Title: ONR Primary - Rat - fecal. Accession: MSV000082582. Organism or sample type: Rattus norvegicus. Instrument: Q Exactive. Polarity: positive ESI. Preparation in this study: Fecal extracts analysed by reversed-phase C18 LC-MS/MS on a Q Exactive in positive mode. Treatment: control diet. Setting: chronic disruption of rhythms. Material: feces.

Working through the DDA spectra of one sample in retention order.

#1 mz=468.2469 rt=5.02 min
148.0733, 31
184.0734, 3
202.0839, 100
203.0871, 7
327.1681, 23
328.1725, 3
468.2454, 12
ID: Ion formula C24H35N3NaO5+; adduct and structure open. This ion alone may not settle the call.
Peaks:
  m/z 148.0733 C7H11NNaO+
  m/z 202.0839 C10H13NNaO2+
  m/z 327.1681 C17H24N2NaO3+
  m/z 468.2454 C24H35N3NaO5+ precursor

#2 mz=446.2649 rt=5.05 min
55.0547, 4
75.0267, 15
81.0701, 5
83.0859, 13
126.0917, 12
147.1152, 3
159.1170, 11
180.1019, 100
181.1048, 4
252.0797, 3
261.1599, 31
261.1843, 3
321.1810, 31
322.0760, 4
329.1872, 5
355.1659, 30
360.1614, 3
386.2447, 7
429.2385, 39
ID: Ion formula C24H36N3O5+; adduct and structure open.
Peaks:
  m/z 81.0701 C6H9+
  m/z 83.0859 C6H11+
  m/z 126.0917 C7H12NO+
  m/z 159.1170 C12H15+
  m/z 180.1019 C10H14NO2+
  m/z 261.1599 C15H21N2O2+
  m/z 321.1810 C17H25N2O4+
  m/z 329.1872 C19H25N2O3+
  m/z 386.2447 C22H32N3O3+ (C2H4O2 lost)
  m/z 429.2385 C24H33N2O5+ (NH3 lost)

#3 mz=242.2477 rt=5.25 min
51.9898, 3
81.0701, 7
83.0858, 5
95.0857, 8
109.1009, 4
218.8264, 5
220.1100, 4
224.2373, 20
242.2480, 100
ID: Likely formula C15H31NO ([M+H]+, ion C15H32NO+).
Ranked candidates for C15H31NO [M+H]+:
  CCCCCCCCCCC=CCC(O)CN (in silico) (13%)
  none of these (87%)
Peaks:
  m/z 81.0701 C6H9+
  m/z 83.0858 C6H11+
  m/z 95.0857 C7H11+
  m/z 109.1009 C8H13+
  m/z 224.2373 C15H30N+ (H2O lost)
  m/z 242.2480 C15H32NO+ precursor

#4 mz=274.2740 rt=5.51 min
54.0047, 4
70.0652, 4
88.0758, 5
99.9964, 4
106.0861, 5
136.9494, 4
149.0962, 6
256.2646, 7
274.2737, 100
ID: Likely formula C16H35NO2 ([M+H]+, ion C16H36NO2+).
Ranked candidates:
  Lauryldiethanolamine, CCCCCCCCCCCCN(CCO)CCO as [M+H]+ (49%)
  Palmitic acid, CCCCCCCCCCCCCCCC(=O)O as [M+NH4]+ (9%)
  none of these (42%)
Peaks:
  m/z 70.0652 C4H8N+
  m/z 88.0758 C4H10NO+
  m/z 106.0861 C4H12NO2+
  m/z 256.2646 C16H34NO+ (H2O lost)
  m/z 274.2737 C16H36NO2+ precursor

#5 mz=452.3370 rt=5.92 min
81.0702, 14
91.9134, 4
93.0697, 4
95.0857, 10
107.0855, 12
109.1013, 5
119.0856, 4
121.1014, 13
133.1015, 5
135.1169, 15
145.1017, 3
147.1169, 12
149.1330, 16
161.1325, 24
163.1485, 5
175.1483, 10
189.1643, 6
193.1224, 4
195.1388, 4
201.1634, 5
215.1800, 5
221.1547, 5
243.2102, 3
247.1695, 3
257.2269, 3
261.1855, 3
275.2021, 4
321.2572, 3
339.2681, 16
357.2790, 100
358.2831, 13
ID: Ion formula C26H46NO5+; adduct and structure open.
Peaks:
  m/z 81.0702 C6H9+
  m/z 93.0697 C7H9+
  m/z 95.0857 C7H11+
  m/z 107.0855 C8H11+
  m/z 109.1013 C8H13+
  m/z 119.0856 C9H11+
  m/z 121.1014 C9H13+
  m/z 133.1015 C10H13+
  m/z 135.1169 C10H15+
  m/z 147.1169 C11H15+
  m/z 149.1330 C11H17+
  m/z 161.1325 C12H17+
  m/z 163.1485 C12H19+
  m/z 175.1483 C13H19+
  m/z 189.1643 C14H21+
  m/z 193.1224 C12H17O2+
  m/z 201.1634 C15H21+
  m/z 215.1800 C16H23+
  m/z 221.1547 C14H21O2+
  m/z 339.2681 C24H35O+
  m/z 357.2790 C24H37O2+ (C2H9NO3 lost)

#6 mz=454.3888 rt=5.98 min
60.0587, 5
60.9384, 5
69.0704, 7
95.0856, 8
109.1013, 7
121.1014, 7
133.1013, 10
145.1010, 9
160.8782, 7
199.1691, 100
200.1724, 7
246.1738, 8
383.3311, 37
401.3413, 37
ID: Ion formula C27H52NO4+; adduct and structure open. Likely class: Steroids and steroid derivatives.
Peaks:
  m/z 69.0704 C5H9+
  m/z 95.0856 C7H11+
  m/z 109.1013 C8H13+
  m/z 121.1014 C9H13+
  m/z 133.1013 C10H13+
  m/z 145.1010 C11H13+
  m/z 199.1691 C12H23O2+
  m/z 383.3311 C27H43O+ (H9NO3 lost)
  m/z 401.3413 C27H45O2+ (2 H2O + NH3 lost)

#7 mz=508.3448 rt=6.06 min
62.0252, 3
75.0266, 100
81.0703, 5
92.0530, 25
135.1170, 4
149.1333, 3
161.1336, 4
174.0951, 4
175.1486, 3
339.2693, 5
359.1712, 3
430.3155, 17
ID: Likely formula C29H49NO4S ([M+H]+, ion C29H50NO4S+). Likely class: Steroids and steroid derivatives.
Ranked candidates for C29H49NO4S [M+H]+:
  CSCCNC(=O)CCC(C)C1CCC2C3C(OC(C)=O)CC4CC(O)CCC4(C)C3CCC12C (in silico) (12%)
  CSCCNC(=O)CCC(C)C1CCC2C3C(O)CC4CC(OC(C)=O)CCC4(C)C3CCC12C (in silico) (6%)
  none of these (82%)
Peaks:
  m/z 75.0266 C3H7S+
  m/z 81.0703 C6H9+
  m/z 92.0530 C3H10NS+
  m/z 161.1336 C12H17+
  m/z 174.0951 C8H16NOS+
  m/z 339.2693 C24H35O+
  m/z 430.3155 C27H44NOS+ (C2H6O3 lost)

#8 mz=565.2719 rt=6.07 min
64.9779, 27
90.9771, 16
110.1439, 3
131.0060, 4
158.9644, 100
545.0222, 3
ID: No annotation.
